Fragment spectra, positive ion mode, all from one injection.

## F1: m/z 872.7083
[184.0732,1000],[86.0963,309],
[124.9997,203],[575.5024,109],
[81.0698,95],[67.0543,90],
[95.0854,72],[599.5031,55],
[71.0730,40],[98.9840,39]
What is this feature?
Fragments are those of a phosphatidylcholine. Mass fits PC 42:1, C50H98NO8P, as [M+H]+. RT 228 s.
Assigned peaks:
  575.5024 C37H67O4+
  184.0732 C5H15NO4P+
  124.9997 C2H6O4P+
  95.0854 C7H11+
  86.0963 C5H12N+
  81.0698 C6H9+
  67.0543 C5H7+

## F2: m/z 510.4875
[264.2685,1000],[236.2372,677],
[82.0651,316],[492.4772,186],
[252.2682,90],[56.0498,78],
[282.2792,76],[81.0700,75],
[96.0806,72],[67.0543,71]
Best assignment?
Lipid: Cer 32:1;O2 (C32H63NO3, [M+H]+). RT 229 s.
Assigned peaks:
  492.4772 C32H62NO2+ (loss of H2O)
  282.2792 C18H36NO+
  264.2685 C18H34N+
  252.2682 C17H34N+
  236.2372 C16H30N+
  96.0806 C6H10N+
  82.0651 C5H8N+
  81.0700 C6H9+
  67.0543 C5H7+
  56.0498 C3H6N+

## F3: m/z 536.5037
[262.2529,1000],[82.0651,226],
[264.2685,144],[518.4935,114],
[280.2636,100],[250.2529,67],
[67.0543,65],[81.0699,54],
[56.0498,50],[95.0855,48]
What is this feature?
Ion C34H66NO3+, likely [M+H]+ of C34H65NO3; structure open. (p = 0.99). RT 231 s.
Assigned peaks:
  518.4935 C34H64NO2+ (loss of H2O)
  280.2636 C18H34NO+
  264.2685 C18H34N+
  262.2529 C18H32N+
  250.2529 C17H32N+
  95.0855 C7H11+
  82.0651 C5H8N+
  81.0699 C6H9+
  67.0543 C5H7+
  56.0498 C3H6N+

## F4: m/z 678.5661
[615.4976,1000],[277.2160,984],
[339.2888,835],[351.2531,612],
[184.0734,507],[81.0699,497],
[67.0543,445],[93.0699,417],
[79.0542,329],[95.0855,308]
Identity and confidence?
Level 4: C41H76NO6+. RT 233 s.
Assigned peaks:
  615.4976 C39H67O5+ (loss of C2H9NO)
  351.2531 C21H35O4+
  339.2888 C21H39O3+
  277.2160 C18H29O2+
  184.0734 C9H12O4+•
  95.0855 C7H11+
  93.0699 C7H9+
  81.0699 C6H9+
  79.0542 C6H7+
  67.0543 C5H7+

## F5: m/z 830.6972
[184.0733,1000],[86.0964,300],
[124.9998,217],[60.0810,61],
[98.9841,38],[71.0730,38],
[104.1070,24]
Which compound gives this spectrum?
Lipid: PC O-40:1 (C48H96NO7P, [M+H]+). RT 233 s.
Assigned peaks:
  184.0733 C5H15NO4P+
  124.9998 C2H6O4P+
  86.0964 C5H12N+
  60.0810 C3H10N+

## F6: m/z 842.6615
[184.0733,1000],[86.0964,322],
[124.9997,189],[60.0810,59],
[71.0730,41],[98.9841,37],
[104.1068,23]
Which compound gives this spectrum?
Lipid: PC 40:2 (C48H92NO8P, [M+H]+). RT 240 s.
Assigned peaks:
  184.0733 C5H15NO4P+
  124.9997 C2H6O4P+
  86.0964 C5H12N+
  60.0810 C3H10N+

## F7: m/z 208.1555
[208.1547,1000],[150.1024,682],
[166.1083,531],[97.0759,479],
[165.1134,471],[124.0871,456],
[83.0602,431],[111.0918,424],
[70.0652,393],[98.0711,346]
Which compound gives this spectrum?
The ion is C10H18N5+. (p = 0.93). RT 248 s.
Assigned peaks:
  208.1547 C10H18N5+ precursor
  166.1083 C7H12N5+ (loss of C3H6)
  165.1134 C8H13N4+ (loss of C2H5N)
  150.1024 C8H12N3+ (loss of C2H6N2)
  124.0871 C6H10N3+ (loss of C4H8N2)
  111.0918 C6H11N2+ (loss of C4H7N3)
  98.0711 C4H8N3+
  97.0759 C5H9N2+
  83.0602 C4H7N2+
  70.0652 C4H8N+

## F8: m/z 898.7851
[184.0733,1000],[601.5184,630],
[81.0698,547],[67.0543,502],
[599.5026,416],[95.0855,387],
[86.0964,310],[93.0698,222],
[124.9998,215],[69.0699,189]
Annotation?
Precursor ion composition C57H104NO6+; no structure assigned. RT 256 s.
Assigned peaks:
  601.5184 C39H69O4+
  599.5026 C39H67O4+
  184.0733 C9H12O4+•
  95.0855 C7H11+
  93.0698 C7H9+
  86.0964 C5H12N+
  81.0698 C6H9+
  69.0699 C5H9+
  67.0543 C5H7+

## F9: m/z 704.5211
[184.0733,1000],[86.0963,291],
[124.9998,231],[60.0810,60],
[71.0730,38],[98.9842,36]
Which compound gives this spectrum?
Level 3: PC 30:1 | C38H74NO8P | [M+H]+. Sum composition; the individual chains are not resolved. RT 260 s.
Assigned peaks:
  184.0733 C5H15NO4P+
  124.9998 C2H6O4P+
  86.0963 C5H12N+
  60.0810 C3H10N+

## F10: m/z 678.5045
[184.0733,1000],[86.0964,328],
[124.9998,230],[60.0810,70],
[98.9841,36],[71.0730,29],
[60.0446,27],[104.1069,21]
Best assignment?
PC 28:0, C36H72NO8P, [M+H]+; phosphatidylcholine by its class-specific fragments. RT 265 s.
Assigned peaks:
  184.0733 C5H15NO4P+
  124.9998 C2H6O4P+
  86.0964 C5H12N+
  60.0810 C3H10N+

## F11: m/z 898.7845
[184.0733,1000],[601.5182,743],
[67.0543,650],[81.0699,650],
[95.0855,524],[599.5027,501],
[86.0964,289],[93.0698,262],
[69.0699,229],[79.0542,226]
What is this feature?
Precursor ion composition C57H104NO6+; no structure assigned. RT 277 s.
Assigned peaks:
  601.5182 C39H69O4+
  599.5027 C39H67O4+
  184.0733 C9H12O4+•
  95.0855 C7H11+
  93.0698 C7H9+
  86.0964 C5H12N+
  81.0699 C6H9+
  79.0542 C6H7+
  69.0699 C5H9+
  67.0543 C5H7+

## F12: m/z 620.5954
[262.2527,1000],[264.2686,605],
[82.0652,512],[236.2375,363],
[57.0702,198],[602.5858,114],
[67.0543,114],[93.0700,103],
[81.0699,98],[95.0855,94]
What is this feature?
Ion C40H78NO3+, likely [M+H]+ of C40H77NO3; structure open. (p = 0.94). RT 283 s.
Assigned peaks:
  602.5858 C40H76NO2+ (loss of H2O)
  264.2686 C18H34N+
  262.2527 C18H32N+
  236.2375 C16H30N+
  95.0855 C7H11+
  93.0700 C7H9+
  82.0652 C5H8N+
  81.0699 C6H9+
  67.0543 C5H7+
  57.0702 C4H9+

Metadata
Acquired on: Q Exactive
Preparation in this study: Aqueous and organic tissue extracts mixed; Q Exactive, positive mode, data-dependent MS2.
Method: Q Exactive, positive mode, ddMS2
Run type: pooled QC
Study: Mice GIMap Oesophagus Positive
